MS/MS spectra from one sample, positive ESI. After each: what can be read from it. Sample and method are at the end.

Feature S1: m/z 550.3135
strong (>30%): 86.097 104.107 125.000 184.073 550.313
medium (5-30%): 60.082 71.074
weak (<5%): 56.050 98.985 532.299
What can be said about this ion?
Composition C26H49NO9P+; not identified further. Likely class: Glycerophospholipids. Confidence 0.93. Retention 413 s.

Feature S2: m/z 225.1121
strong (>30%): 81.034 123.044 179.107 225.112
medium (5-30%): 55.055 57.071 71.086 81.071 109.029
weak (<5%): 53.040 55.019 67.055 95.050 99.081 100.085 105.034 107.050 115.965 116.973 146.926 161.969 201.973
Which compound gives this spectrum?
C12H17O4+; most likely C12H16O4 as [M+H]+. No structure assigned. Confidence 0.99. Retention 424 s.

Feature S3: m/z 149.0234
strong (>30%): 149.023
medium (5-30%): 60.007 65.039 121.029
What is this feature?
Composition C8H5O3+; not identified further. Confidence 1.00. Retention 425 s.

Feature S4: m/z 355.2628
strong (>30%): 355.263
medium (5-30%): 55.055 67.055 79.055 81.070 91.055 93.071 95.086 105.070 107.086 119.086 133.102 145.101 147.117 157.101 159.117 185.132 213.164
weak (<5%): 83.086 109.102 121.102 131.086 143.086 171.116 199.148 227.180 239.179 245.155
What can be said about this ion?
Composition C24H35O2+; not identified further. Likely class: Steroids and steroid derivatives. Confidence 1.00. Retention 435 s.

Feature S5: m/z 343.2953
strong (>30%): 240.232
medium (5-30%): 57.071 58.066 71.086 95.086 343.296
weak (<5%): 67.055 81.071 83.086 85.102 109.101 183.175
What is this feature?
Marker ions: 58.066 dimethyliminium. Level 2: Lauramidopropyl betaine | C19H38N2O3 | [M+H]+ | CCCCCCCCCCCC(=O)NCCC[N+](C)(C)CC(=O)[O-] The spectrum does not place double bonds or branches. Compound class: Carboxylic acids and derivatives. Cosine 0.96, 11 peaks. Retention 435 s.

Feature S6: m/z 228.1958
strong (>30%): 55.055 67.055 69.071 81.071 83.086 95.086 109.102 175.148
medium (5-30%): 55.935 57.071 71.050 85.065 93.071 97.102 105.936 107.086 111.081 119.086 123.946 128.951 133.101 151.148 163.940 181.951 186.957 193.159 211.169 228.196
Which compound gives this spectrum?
Composition C13H26NO2+; not identified further. Confidence 1.00. Retention 436 s.

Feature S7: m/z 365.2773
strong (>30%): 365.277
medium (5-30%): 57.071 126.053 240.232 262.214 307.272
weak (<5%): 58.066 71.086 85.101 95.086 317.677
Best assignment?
Main product ions: 307.272 C17H36N2NaO+, 240.232 C15H30NO+, 126.053 C4H9NNaO2+, 71.086 C5H11+, 58.066 C3H8N+, 57.071 C4H9+. Lauramidopropyl betaine, CCCCCCCCCCCC(=O)NCCC[N+](C)(C)CC(=O)[O-] or a close isomer (C19H38N2O3, [M+Na]+). Likely class: Carboxylic acids and derivatives. Confidence 0.91. Retention 436 s.
Candidates for C19H38N2O3 [M+Na]+, with the chance of each: Lauramidopropyl betaine, CCCCCCCCCCCC(=O)NCCC[N+](C)(C)CC(=O)[O-]: 0.91; something else: 0.09

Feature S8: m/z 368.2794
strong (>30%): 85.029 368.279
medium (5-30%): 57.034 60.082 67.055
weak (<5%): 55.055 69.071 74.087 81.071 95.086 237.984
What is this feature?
Main product ions: 85.029 C4H5O2+, 67.055 C5H7+, 60.082 C3H10N+, 57.034 C3H5O+. Composition C21H38NO4+; not identified further. Likely class: Fatty Acyls. Confidence 1.00. Retention 436 s.

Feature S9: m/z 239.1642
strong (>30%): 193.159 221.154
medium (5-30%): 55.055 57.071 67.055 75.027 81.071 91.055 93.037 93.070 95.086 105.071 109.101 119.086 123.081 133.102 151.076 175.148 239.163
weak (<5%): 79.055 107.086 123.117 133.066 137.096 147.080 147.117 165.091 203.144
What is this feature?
Peaks explained: 221.154 C14H21O2+, 193.159 C13H21O+, 119.086 C9H11+. [M+H]+ of 3,4-Dimethyl-5-pentyl-2-furanpropanoic acid (C14H22O3); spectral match. CCCCCc1oc(CCC(=O)O)c(C)c1C. Class: Lipids and lipid-like molecules > Fatty Acyls. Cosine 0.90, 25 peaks. Retention 444 s.

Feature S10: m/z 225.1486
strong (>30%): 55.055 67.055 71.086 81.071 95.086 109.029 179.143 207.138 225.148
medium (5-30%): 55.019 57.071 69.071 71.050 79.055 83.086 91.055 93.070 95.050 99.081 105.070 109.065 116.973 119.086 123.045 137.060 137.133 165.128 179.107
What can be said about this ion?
Composition C13H21O3+; not identified further. Confidence 1.00. Retention 450 s.

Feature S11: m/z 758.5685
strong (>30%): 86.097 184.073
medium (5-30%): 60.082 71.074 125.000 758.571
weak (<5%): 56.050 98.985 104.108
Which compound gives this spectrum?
Main product ions: 184.073 C5H15NO4P+, 125.000 C2H6O4P+, 104.108 C5H14NO+, 86.097 C5H12N+, 60.082 C3H10N+. [M+H]+ of PC 34:2, C42H80NO8P (rule-based lipid annotation). Retention 454 s.

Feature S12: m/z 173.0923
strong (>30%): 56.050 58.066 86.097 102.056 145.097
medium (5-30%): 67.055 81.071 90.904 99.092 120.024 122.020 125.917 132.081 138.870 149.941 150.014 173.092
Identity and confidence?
Assigned ions: 145.097 C6H13N2O2+, 102.056 C4H8NO2+, 58.066 C3H8N+. Composition C7H13N2O3+; not identified further. Likely class: Carboxylic acids and derivatives. Confidence 0.99. Retention 458 s.

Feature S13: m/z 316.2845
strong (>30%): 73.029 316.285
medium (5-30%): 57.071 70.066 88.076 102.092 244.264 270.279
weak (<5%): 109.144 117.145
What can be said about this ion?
Composition C18H38NO3+; not identified further. Confidence 0.99. Retention 460 s.

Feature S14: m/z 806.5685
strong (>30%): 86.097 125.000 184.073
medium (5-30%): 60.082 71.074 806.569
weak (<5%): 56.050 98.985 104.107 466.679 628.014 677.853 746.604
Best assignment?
phosphatidylcholine; PC 38:6; C46H80NO8P; [M+H]+. Sum composition; the individual chains are not resolved. Retention 463 s.

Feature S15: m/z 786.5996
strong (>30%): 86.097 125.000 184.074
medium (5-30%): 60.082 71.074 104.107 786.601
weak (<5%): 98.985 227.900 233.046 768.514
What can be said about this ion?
Assigned ions: 184.074 C5H15NO4P+, 86.097 C5H12N+. Level 3: PC 36:2 | C44H84NO8P | [M+H]+. Retention 466 s.

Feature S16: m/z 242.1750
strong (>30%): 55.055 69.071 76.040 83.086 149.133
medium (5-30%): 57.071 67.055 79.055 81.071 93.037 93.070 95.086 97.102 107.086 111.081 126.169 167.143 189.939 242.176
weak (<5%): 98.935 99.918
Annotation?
Composition C13H24NO3+; not identified further. Likely class: Carboxylic acids and derivatives. Confidence 1.00. Retention 470 s.

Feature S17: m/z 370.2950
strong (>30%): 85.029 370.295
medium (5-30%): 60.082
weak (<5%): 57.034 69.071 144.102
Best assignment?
Peaks explained: 85.029 C4H5O2+, 60.082 C3H10N+. Level 3: CAR 14:1 | C21H39NO4 | [M+H]+. The chain is known only by its carbons and double bonds. Retention 475 s.

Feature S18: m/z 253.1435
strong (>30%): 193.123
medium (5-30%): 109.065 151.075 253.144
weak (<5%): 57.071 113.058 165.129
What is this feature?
C14H21O4+; most likely C14H20O4 as [M+H]+. No structure assigned. Confidence 0.97. Retention 476 s.

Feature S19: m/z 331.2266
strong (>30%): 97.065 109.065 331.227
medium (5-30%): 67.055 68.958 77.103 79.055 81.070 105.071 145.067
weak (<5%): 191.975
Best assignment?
[M+H]+ of C21H30O3. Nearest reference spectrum 21-hydroxyprogesterone64-85-7, CC12CCC(=O)C=C1CCC1C2CCC2(C)C(C(=O)CO)CCC12; the fit is partial, so an isomer is as likely. The spectrum does not separate it from testosterone acetate (CC(=O)OC1CCC2C3CCC4=CC(=O)CCC4(C)C3CCC12C). Compound class: Lipids and lipid-like molecules / Steroids and steroid derivatives. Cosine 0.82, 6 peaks. Retention 479 s.

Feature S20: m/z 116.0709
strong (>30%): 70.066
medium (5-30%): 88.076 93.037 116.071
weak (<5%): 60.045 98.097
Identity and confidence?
Composition C5H10NO2+; not identified further. Possibly formed in the source. Confidence 1.00. Retention 482 s.

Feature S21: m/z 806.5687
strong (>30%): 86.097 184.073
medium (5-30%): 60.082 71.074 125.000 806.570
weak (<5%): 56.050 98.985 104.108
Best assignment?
Fragments are those of a phosphatidylcholine. Mass fits PC 38:6, C46H80NO8P, as [M+H]+. Retention 489 s.

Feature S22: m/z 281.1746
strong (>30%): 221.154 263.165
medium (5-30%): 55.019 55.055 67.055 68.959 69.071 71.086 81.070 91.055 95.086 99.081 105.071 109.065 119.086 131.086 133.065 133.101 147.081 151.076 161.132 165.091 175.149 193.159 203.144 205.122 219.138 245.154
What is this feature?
Composition C16H25O4+; not identified further. Confidence 1.00. Retention 505 s.

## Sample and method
Species: Mus musculus domesticus
Mass spectrometer: Q Exactive
Material: serum
Project: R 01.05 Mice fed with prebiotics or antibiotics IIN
Keywords: Mice serum, antibiotics, prebiotics
